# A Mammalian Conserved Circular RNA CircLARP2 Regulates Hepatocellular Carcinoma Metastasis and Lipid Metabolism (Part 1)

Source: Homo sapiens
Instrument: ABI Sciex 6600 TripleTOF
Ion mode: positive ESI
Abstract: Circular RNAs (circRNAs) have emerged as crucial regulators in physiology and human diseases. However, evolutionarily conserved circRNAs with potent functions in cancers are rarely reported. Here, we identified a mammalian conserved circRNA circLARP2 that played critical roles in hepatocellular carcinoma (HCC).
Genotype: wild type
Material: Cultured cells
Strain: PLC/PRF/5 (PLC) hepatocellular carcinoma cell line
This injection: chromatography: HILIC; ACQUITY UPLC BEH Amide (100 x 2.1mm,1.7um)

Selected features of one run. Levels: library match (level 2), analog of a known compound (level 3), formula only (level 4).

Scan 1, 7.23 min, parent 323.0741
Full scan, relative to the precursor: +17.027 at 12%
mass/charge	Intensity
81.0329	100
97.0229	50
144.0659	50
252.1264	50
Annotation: Likely formula C11H16N4O5 ([M+K]+, ion C11H16KN4O5+). This ion alone may not settle the call.
Fragment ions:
  144.0659 = C6H10NO3+
  81.0329 = C5H5O+

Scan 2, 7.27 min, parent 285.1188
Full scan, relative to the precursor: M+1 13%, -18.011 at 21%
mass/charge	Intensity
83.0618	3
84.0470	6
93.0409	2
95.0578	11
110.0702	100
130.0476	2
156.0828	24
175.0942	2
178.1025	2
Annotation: Likely formula C11H16N4O5 ([M+H]+, ion C11H17N4O5+). Class: Carboxylic acids and derivatives.
Fragment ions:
  110.0702 = C5H8N3+
Chance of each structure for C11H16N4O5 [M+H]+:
  Glutamylhistidine, NC(CCC(=O)O)C(=O)NC(Cc1c[nH]cn1)C(=O)O 22%
  other 78%

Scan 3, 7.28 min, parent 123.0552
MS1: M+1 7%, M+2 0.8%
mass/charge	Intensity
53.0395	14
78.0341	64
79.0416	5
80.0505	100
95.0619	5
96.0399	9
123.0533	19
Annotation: Ion formula C6H7N2O+; adduct and structure open.
Fragment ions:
  80.0505 = C5H6N+
  78.0341 = C5H4N+
  53.0395 = C4H5+

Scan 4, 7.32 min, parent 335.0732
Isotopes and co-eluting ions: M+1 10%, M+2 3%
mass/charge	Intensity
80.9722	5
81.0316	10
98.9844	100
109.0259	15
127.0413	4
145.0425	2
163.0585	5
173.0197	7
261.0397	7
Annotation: Likely formula C9H19O11P ([M+H]+, ion C9H20O11P+).
Fragment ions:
  173.0197 = C3H10O6P+
  163.0585 = C6H11O5+
  98.9844 = H4O4P+
  80.9722 = H2O3P+
Chance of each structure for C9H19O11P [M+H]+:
  Glycerylphosphoinositol, O=P(O)(OCC(O)CO)OC1C(O)C(O)C(O)C(O)C1O 39%
  O=P(O)(OCC(O)CO)OC1OC(CO)C(O)C(O)C1O 4%
  O=P(O)(OC(CO)CO)OC1C(O)C(O)C(O)C(O)C1O (in silico) 3%
  other 54%

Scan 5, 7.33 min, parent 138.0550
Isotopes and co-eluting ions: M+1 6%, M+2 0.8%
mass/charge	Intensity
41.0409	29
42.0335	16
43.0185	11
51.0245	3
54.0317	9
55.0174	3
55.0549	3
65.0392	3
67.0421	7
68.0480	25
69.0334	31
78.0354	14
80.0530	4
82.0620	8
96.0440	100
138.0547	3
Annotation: Ion formula C7H8NO2+; adduct and structure open.
Fragment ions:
  138.0547 = C7H8NO2+ precursor
  96.0440 = C5H6NO+
  69.0334 = C4H5O+
  68.0480 = C4H6N+
  43.0185 = C2H3O+
  42.0335 = C2H4N+

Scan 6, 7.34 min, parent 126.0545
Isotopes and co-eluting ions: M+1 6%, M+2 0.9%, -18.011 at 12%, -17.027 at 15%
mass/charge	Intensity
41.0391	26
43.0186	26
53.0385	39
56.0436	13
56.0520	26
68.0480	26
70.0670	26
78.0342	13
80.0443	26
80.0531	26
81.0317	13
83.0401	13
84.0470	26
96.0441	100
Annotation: Ion formula C6H8NO2+; adduct and structure open.
Fragment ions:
  96.0441 = C5H6NO+
  78.0342 = C5H4N+
  68.0480 = C4H6N+
  53.0385 = C4H5+
  43.0186 = C2H3O+
  41.0391 = C3H5+

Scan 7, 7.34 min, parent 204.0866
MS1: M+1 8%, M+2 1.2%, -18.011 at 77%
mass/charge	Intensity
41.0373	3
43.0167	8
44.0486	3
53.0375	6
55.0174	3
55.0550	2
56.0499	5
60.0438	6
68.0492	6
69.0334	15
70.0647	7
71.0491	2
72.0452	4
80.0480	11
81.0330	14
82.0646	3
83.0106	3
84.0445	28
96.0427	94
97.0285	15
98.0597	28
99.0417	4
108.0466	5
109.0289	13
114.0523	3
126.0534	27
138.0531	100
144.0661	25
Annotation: Ion formula C8H14NO5+; adduct and structure open.
Fragment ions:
  144.0661 = C6H10NO3+
  126.0534 = C6H8NO2+
  109.0289 = C6H5O2+
  98.0597 = C5H8NO+
  97.0285 = C5H5O2+
  84.0445 = C4H6NO+
  81.0330 = C5H5O+
  80.0480 = C5H6N+
  72.0452 = C3H6NO+
  70.0647 = C4H8N+
  69.0334 = C4H5O+
  68.0492 = C4H6N+
  60.0438 = C2H6NO+
  56.0499 = C3H6N+
  53.0375 = C4H5+
  43.0167 = C2H3O+

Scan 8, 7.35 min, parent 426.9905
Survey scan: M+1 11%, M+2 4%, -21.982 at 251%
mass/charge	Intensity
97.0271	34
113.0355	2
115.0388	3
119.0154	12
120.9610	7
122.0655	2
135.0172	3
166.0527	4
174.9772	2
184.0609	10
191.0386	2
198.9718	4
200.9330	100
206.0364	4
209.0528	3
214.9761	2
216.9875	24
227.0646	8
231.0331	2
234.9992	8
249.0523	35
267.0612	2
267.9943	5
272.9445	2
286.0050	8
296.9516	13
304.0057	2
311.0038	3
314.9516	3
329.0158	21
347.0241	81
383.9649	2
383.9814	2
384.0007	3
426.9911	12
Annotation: [M+Na]+, C9H14N2O12P2, O(P(=O)(O)O)P(=O)(O)OCC1OC(n2ccc(=O)[nH]c2=O)C(O)C1O, Uridine 5'-diphosphate [level 2].
Fragment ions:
  426.9911 = C9H14N2NaO12P2+ precursor
  383.9814 = C8H13NNaO11P2+
  347.0241 = C9H13N2NaO9P+
  329.0158 = C9H11N2NaO8P+
  209.0528 = C7H10N2NaO4+
  200.9330 = C2H3O7P2+
  184.0609 = C8H10NO4+

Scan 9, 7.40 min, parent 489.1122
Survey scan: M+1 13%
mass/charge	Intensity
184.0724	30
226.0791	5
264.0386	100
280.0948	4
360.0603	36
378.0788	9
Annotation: Neutral formula C14H26N4O11P2 ([M+H]+); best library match Citicoline, SMILES C[N+](C)(C)CCOP(=O)([O-])OP(=O)(O)OCC1OC(n2ccc(N)nc2=O)C(O)C1O.

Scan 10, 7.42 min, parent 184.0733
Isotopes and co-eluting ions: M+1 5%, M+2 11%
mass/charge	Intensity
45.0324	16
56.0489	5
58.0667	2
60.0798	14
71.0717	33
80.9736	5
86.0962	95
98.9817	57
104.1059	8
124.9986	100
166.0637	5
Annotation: Ion formula C5H15NO4P+; adduct and structure open. May be an in-source fragment.
Fragment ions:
  166.0637 = C5H13NO3P+
  124.9986 = C2H6O4P+
  104.1059 = C5H14NO+
  86.0962 = C5H12N+
  80.9736 = H2O3P+
  60.0798 = C3H10N+
  56.0489 = C3H6N+
  45.0324 = C2H5O+

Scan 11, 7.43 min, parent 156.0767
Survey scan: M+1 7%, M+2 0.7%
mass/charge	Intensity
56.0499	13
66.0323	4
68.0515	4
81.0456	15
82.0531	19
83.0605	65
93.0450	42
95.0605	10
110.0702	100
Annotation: histidine, C6H9N3O2, [M+H]+, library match (level 2). SMILES NC(Cc1cnc[nH]1)C(=O)O.
Fragment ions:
  110.0702 = C5H8N3+ histidine immonium
  95.0605 = C5H7N2+
  93.0450 = C5H5N2+
  83.0605 = C4H7N2+
  81.0456 = C4H5N2+
  56.0499 = C3H6N+

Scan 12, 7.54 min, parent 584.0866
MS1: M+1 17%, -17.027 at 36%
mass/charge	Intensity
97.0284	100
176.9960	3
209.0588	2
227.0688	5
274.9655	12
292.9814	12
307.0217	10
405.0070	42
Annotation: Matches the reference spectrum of Uridine diphosphate glucose. Formula C15H24N2O17P2, ion [M+NH4]+, structure O=c1ccn(C2OC(COP(=O)(O)OP(=O)(O)OC3OC(CO)C(O)C(O)C3O)C(O)C2O)c(=O)[nH]1. No standard was run, so an isomer is possible.
Fragment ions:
  97.0284 = C5H5O2+

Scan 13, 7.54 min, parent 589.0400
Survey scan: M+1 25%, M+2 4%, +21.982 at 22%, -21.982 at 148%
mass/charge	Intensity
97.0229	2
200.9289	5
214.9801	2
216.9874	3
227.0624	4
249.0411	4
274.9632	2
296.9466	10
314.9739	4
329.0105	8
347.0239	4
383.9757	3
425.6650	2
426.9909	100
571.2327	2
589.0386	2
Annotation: Tentative: Uridine diphosphate glucose (C15H24N2O17P2, [M+Na]+), [nH]1c(=O)ccn(C2OC(COP(=O)(O)OP(=O)(O)OC3OC(CO)C(O)C(O)C3O)C(O)C2O)c1=O, or a close isomer.
Fragment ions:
  589.0386 = C15H24N2NaO17P2+ precursor
  426.9909 = C9H14N2NaO12P2+

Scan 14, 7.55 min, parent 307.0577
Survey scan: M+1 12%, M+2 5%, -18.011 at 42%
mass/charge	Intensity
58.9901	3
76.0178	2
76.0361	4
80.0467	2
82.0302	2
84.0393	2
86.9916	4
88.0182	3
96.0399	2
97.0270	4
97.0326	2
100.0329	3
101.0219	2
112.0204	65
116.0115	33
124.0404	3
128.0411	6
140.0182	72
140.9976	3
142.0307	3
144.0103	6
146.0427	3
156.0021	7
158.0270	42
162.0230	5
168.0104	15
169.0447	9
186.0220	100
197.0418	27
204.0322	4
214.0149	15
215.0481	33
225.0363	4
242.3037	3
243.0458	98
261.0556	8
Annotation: Likely formula C10H14N2O7S ([M+H]+, ion C10H15N2O7S+).
Fragment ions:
  261.0556 = C9H13N2O5S+
  215.0481 = C8H11N2O3S+
  214.0149 = C8H8NO4S+
  204.0322 = C7H10NO4S+
  197.0418 = C4H9N2O7+
  186.0220 = C7H8NO3S+
  169.0447 = C3H9N2O6+
  168.0104 = C7H6NO2S+
  162.0230 = C5H8NO3S+
  158.0270 = C6H8NO2S+
  144.0103 = C5H6NO2S+
  140.0182 = C2H6NO6+
  112.0204 = C5H6NS+
  97.0270 = C5H5O2+

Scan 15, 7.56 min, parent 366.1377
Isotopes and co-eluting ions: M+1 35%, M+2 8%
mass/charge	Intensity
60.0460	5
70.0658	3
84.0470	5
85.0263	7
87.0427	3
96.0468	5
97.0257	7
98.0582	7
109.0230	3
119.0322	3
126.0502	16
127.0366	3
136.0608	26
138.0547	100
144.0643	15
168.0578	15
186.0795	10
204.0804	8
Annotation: Ion formula C14H24NO10+; adduct and structure open. May be an in-source fragment.
Fragment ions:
  144.0643 = C6H10NO3+
  138.0547 = C7H8NO2+
  136.0608 = C4H10NO4+

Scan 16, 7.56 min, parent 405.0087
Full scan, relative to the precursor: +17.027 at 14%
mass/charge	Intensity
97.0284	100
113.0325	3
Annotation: C9H14N2O12P2, seen as [M+H]+. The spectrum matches Uridine 5'-diphosphate, O=c1ccn(C2OC(COP(=O)(O)OP(=O)(O)O)C(O)C2O)c(=O)[nH]1 (MSI level 2). Possibly an in-source product of 12.
Fragment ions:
  97.0284 = C5H5O2+

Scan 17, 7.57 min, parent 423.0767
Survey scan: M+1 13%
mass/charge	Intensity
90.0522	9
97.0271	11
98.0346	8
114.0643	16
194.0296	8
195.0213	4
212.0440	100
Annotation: Ion formula C8H21N6O10P2+; adduct and structure open.
Fragment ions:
  98.0346 = C3H4N3O+

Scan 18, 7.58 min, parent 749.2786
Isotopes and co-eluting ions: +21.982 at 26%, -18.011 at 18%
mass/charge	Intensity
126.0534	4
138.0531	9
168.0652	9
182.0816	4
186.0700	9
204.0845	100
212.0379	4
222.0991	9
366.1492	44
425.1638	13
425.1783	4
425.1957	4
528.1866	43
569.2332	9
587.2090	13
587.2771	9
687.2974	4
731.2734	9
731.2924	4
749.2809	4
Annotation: Likely formula C28H48N2O21 ([M+H]+, ion C28H49N2O21+).
Fragment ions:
  749.2809 = C28H49N2O21+ precursor
  731.2734 = C28H47N2O20+
  569.2332 = C26H37N2O12+
  425.1783 = C16H29N2O11+
  366.1492 = C25H20NO2+
  212.0379 = C5H10NO8+
  204.0845 = C8H14NO5+
  182.0816 = C9H12NO3+
  168.0652 = C8H10NO3+
  126.0534 = C6H8NO2+
